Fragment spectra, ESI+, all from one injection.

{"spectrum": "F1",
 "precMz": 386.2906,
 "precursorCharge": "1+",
 "ions": [[79.055, 5.98, "C6H7+"], [81.070, 9.80, "C6H9+"], [85.028, 100.00, "C4H5O2+"], [86.032, 3.71], [91.055, 3.15], [95.085, 11.05, "C7H11+"], [129.073, 3.19], [144.101, 7.87, "C7H14NO2+"], [384.274, 2.93], [386.291, 40.28, "precursor"]]}
Result: Lipid: CAR 14:1;O (C21H39NO5, [M+H]+). The places of the oxygens and of any double bond are not determined. tR 2.9 min.

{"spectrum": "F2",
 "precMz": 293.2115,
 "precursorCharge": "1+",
 "ions": [[79.054, 51.27, "C6H7+"], [81.034, 71.78, "C5H5O+"], [81.069, 48.93, "C6H9+"], [91.055, 53.42, "C7H7+"], [93.071, 36.55, "C7H9+"], [95.049, 100.00, "C6H7O+ (loss of C12H22O2)"], [95.086, 34.18, "C7H11+ (loss of C11H18O3)"], [109.102, 28.20, "C8H13+ (loss of C10H16O3)"], [151.112, 44.43, "C10H15O+ (loss of C8H14O2)"], [293.213, 59.42, "precursor"]]}
Result: Ion formula C18H29O3+; adduct and structure open. Confidence 1.00. tR 2.9 min.

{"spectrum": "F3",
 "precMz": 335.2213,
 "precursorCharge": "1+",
 "ions": [[79.054, 79.39, "C6H7+"], [81.070, 73.14, "C6H9+"], [91.053, 100.00, "C7H7+"], [93.070, 31.52, "C7H9+"], [105.045, 32.74], [105.069, 36.96, "C8H9+"], [117.069, 67.68, "C9H9+"], [129.070, 36.35, "C10H9+"], [130.077, 29.30, "C10H10+•"], [135.084, 27.69]]}
Result: Ion formula C20H31O4+; adduct and structure open. Confidence 1.00. tR 3.0 min.

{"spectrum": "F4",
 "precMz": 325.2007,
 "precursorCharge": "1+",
 "ions": [[79.054, 35.86, "C6H7+"], [81.033, 31.62, "C5H5O+"], [81.070, 100.00, "C6H9+"], [83.049, 29.44, "C5H7O+"], [91.053, 24.98, "C7H7+"], [95.048, 16.96, "C6H7O+"], [95.085, 16.61, "C7H11+"], [105.068, 24.74], [117.068, 21.08], [271.171, 14.78, "C18H23O2+ (loss of 3 H2O)"]]}
Result: Ion formula C18H29O5+; adduct and structure open. Confidence 0.93. tR 3.0 min.

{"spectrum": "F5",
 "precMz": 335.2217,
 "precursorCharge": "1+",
 "ions": [[79.055, 61.38, "C6H7+"], [81.069, 32.89, "C6H9+"], [91.054, 100.00, "C7H7+"], [93.069, 45.97, "C7H9+"], [105.044, 27.12], [105.071, 59.18], [107.048, 55.76, "C7H7O+"], [117.071, 70.80, "C9H9+"], [119.086, 36.21, "C9H11+"], [131.085, 34.25, "C10H11+"]]}
Result: Ion formula C20H31O4+; adduct and structure open. Confidence 1.00. tR 3.0 min.

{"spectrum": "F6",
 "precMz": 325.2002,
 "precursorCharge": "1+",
 "ions": [[79.055, 100.00, "C6H7+"], [81.033, 16.89, "C5H5O+"], [81.070, 58.98, "C6H9+"], [83.049, 26.88, "C5H7O+"], [91.053, 18.74, "C7H7+"], [93.071, 27.34, "C7H9+"], [95.049, 29.17, "C6H7O+"], [107.082, 21.51], [109.063, 18.13], [161.093, 16.43]]}
Result: Ion formula C18H29O5+; adduct and structure open. Confidence 0.94. tR 3.0 min.

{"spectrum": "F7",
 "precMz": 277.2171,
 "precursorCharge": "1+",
 "ions": [[79.054, 98.97, "C6H7+ (loss of C12H22O2)"], [81.070, 100.00, "C6H9+ (loss of C12H20O2)"], [91.053, 95.21, "C7H7+ (loss of C11H22O2)"], [93.071, 78.76, "C7H9+ (loss of C11H20O2)"], [95.086, 38.35, "C7H11+ (loss of C11H18O2)"], [105.046, 46.24], [105.069, 61.62], [107.089, 24.66], [119.087, 43.85, "C9H11+ (loss of C9H18O2)"], [145.098, 25.68]]}
Result: Ion formula C18H29O2+; adduct and structure open. Confidence 1.00. tR 3.0 min.

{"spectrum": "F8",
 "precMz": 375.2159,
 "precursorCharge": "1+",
 "ions": [[79.055, 67.72, "C6H7+"], [81.068, 69.68], [91.054, 85.84, "C7H7+"], [93.070, 41.06, "C7H9+"], [105.045, 62.84], [105.070, 43.04, "C8H9+"], [117.070, 58.45, "C9H9+"], [129.069, 54.54, "C10H9+"], [155.084, 45.48, "C12H11+"], [375.215, 100.00, "precursor"]]}
Result: Ion formula C22H31O5+; adduct and structure open. Confidence 1.00. tR 3.0 min.
Chance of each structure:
  0.30 Cicaprost, CCC#CCC(C)C(O)C#CC1C(O)CC2CC(=CCOCC(=O)O)CC21 as [M+H]+
  0.12 CCC=CCC=CCC=CC=CC1CC(C(CC=CCCC(=O)O)OO)OO1 as [M+H-H2O]+
  0.06 11-Hydroperoxy-H4-neuroprostane, CCC=CCC=CCC=CCC(C=CC1C2CC(OO2)C1CCC(=O)O)OO as [M+H-H2O]+
  0.52 none of these

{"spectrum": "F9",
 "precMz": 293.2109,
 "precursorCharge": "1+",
 "ions": [[79.055, 100.00, "C6H7+"], [81.069, 64.21, "C6H9+"], [91.054, 87.70, "C7H7+"], [93.070, 48.95, "C7H9+"], [95.049, 81.05, "C6H7O+ (loss of C12H22O2)"], [105.069, 47.53, "C8H9+ (loss of C10H20O3)"], [107.048, 64.89, "C7H7O+ (loss of C11H22O2)"], [117.069, 31.40], [151.111, 32.98, "C10H15O+ (loss of C8H14O2)"], [275.201, 40.53, "C18H27O2+ (loss of H2O)"]]}
Result: Ion formula C18H29O3+; adduct and structure open. Confidence 1.00. tR 3.0 min.

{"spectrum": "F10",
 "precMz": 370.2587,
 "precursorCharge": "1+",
 "ions": [[79.054, 20.61, "C6H7+"], [81.070, 23.44, "C6H9+"], [83.050, 9.44, "C5H7O+"], [85.028, 100.00, "C4H5O2+"], [91.055, 26.98, "C7H7+"], [93.069, 19.84, "C7H9+"], [95.084, 9.86], [105.070, 9.86, "C8H9+"], [107.049, 10.33, "C7H7O+"], [131.088, 11.69]]}
Result: Lipid: CAR 13:2;O (C20H35NO5, [M+H]+). tR 3.1 min.

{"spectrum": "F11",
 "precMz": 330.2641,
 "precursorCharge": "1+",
 "ions": [[79.054, 72.02, "C6H7+"], [81.070, 100.00, "C6H9+"], [83.085, 94.14, "C6H11+"], [91.053, 75.34, "C7H7+"], [93.069, 76.81], [95.087, 73.68, "C7H11+"], [97.100, 51.56], [105.068, 44.87], [277.216, 59.08, "C18H29O2+ (loss of 2 H2O + NH3)"], [293.211, 62.65]]}
Result: Likely formula C18H32O4 ([M+NH4]+, ion C18H36NO4+). Confidence 0.94. tR 3.1 min.

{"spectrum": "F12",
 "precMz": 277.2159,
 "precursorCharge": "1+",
 "ions": [[79.055, 92.82, "C6H7+ (loss of C12H22O2)"], [81.069, 33.67, "C6H9+ (loss of C12H20O2)"], [91.054, 100.00, "C7H7+ (loss of C11H22O2)"], [95.049, 30.20, "C6H7O+ (loss of C12H22O)"], [95.085, 54.20, "C7H11+ (loss of C11H18O2)"], [105.044, 70.56], [105.069, 56.93], [119.085, 42.09, "C9H11+ (loss of C9H18O2)"], [133.103, 37.87], [135.117, 43.31, "C10H15+ (loss of C8H14O2)"]]}
Result: Ion formula C18H29O2+; adduct and structure open. Confidence 1.00. tR 3.1 min.

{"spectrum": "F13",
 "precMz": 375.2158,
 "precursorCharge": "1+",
 "ions": [[79.054, 79.30, "C6H7+"], [81.070, 62.16, "C6H9+"], [83.050, 48.19, "C5H7O+"], [91.053, 85.79, "C7H7+"], [95.049, 41.21, "C6H7O+"], [107.048, 54.44], [117.070, 45.53, "C9H9+"], [128.063, 34.23, "C10H8+•"], [129.066, 37.35], [375.216, 100.00, "precursor"]]}
Result: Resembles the [M+H]+ spectrum of 2(3H)-Furanone, 5-[4-[1-(acetyloxy)-4-oxo-5-[(2Z)-2-penten-1-yl]-2-cyclopenten-1-yl]butyl]dihydro- (CCC=CCC1C(=O)C=CC1(CCCCC1CCC(=O)O1)OC(C)=O, m/z 349.2010); the precursor differs by +C2H2. Likely C22H30O5, observed as [M+H]+. Treat the relationship as a lead only. tR 3.1 min.

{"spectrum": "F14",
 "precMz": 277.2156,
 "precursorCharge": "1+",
 "ions": [[79.054, 100.00, "C6H7+ (loss of C12H22O2)"], [81.032, 20.10, "C5H5O+ (loss of C13H24O)"], [81.069, 65.09, "C6H9+ (loss of C12H20O2)"], [91.054, 56.64, "C7H7+ (loss of C11H22O2)"], [93.071, 45.12, "C7H9+ (loss of C11H20O2)"], [105.044, 34.11], [105.069, 59.67, "C8H9+ (loss of C10H20O2)"], [107.083, 26.90], [151.112, 20.65, "C10H15O+ (loss of C8H14O)"], [277.216, 39.82, "precursor"]]}
Result: Ion formula C18H29O2+; adduct and structure open. Confidence 1.00. tR 3.1 min.

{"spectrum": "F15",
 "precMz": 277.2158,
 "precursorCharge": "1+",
 "ions": [[79.054, 100.00, "C6H7+ (loss of C12H22O2)"], [81.069, 53.56, "C6H9+ (loss of C12H20O2)"], [91.054, 42.24, "C7H7+ (loss of C11H22O2)"], [93.069, 77.78, "C7H9+ (loss of C11H20O2)"], [105.044, 34.99], [105.070, 51.51, "C8H9+ (loss of C10H20O2)"], [107.048, 16.83], [129.071, 20.18, "C10H9+ (loss of C8H20O2)"], [163.113, 17.57, "C11H15O+ (loss of C7H14O)"], [277.215, 49.49, "precursor"]]}
Result: Ion formula C18H29O2+; adduct and structure open. Confidence 1.00. tR 3.1 min.

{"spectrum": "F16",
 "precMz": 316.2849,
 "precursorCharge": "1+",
 "ions": [[79.055, 70.65, "C6H7+"], [81.069, 100.00, "C6H9+"], [91.054, 41.46, "C7H7+"], [93.070, 48.07, "C7H9+"], [95.086, 54.05, "C7H11+"], [105.071, 25.98, "C8H9+"], [109.101, 36.62, "C8H13+"], [115.054, 24.68], [159.082, 25.81], [263.237, 25.00, "C18H31O+ (loss of 2 H2O + NH3)"]]}
Result: Best ion formula, uncertain: C18H38NO3+. Confidence 0.86. tR 3.1 min.

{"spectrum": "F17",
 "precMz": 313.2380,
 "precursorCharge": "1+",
 "ions": [[79.054, 61.82, "C6H7+"], [81.070, 66.65, "C6H9+"], [91.053, 71.92, "C7H7+"], [92.051, 77.59], [93.070, 47.58, "C7H9+"], [95.085, 100.00, "C7H11+"], [105.072, 40.67], [108.044, 67.48], [151.112, 36.38, "C10H15O+ (loss of C8H18O3)"], [156.076, 81.35]]}
Result: Ion formula C18H33O4+; adduct and structure open. Confidence 0.98. tR 3.2 min.

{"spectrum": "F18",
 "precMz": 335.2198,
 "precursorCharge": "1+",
 "ions": [[79.054, 8.44, "C6H7+"], [91.054, 25.39, "C7H7+"], [93.070, 10.46, "C7H9+"], [105.044, 9.37], [105.070, 19.09, "C8H9+"], [107.049, 15.00, "C7H7O+"], [119.086, 12.76, "C9H11+"], [128.062, 9.56, "C10H8+•"], [143.086, 8.40, "C11H11+ (loss of C7H21NaO4)"], [335.220, 100.00, "precursor"]]}
Result: Ion formula C18H32NaO4+; adduct and structure open. Another ion of the same compound would help confirm this. Confidence 0.97. tR 3.2 min.

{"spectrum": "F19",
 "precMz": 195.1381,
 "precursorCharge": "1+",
 "ions": [[79.054, 68.85, "C6H7+ (loss of C6H12O2)"], [81.070, 100.00, "C6H9+ (loss of C6H10O2)"], [83.048, 21.50, "C5H7O+ (loss of C7H12O)"], [91.054, 53.27, "C7H7+ (loss of C5H12O2)"], [93.071, 39.04, "C7H9+ (loss of C5H10O2)"], [95.048, 22.36, "C6H7O+ (loss of C6H12O)"], [105.044, 42.11], [131.086, 45.17, "C10H11+ (loss of C2H8O2)"], [135.045, 22.14], [195.141, 35.30]]}
Result: Ion formula C12H19O2+; adduct and structure open. Confidence 1.00. tR 3.2 min.

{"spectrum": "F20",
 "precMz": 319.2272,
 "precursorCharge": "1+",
 "ions": [[79.055, 100.00, "C6H7+"], [81.071, 59.81, "C6H9+"], [91.055, 77.98, "C7H7+"], [93.070, 53.96, "C7H9+"], [95.086, 37.38, "C7H11+"], [105.070, 71.92, "C8H9+"], [107.048, 33.74], [117.071, 41.02], [129.071, 37.18], [145.101, 37.77, "C11H13+ (loss of C9H18O3)"]]}
Result: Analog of androstanedione (CC12CCC3C(CCC4CC(=O)CCC43C)C1CCC2=O); mass difference +30.0106, +CH2O. That gives C20H30O3 ([M+H]+). The formula is firmer than the structure. tR 3.3 min.

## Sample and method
Sample origin: Mus musculus
Instrument: maXis
Sample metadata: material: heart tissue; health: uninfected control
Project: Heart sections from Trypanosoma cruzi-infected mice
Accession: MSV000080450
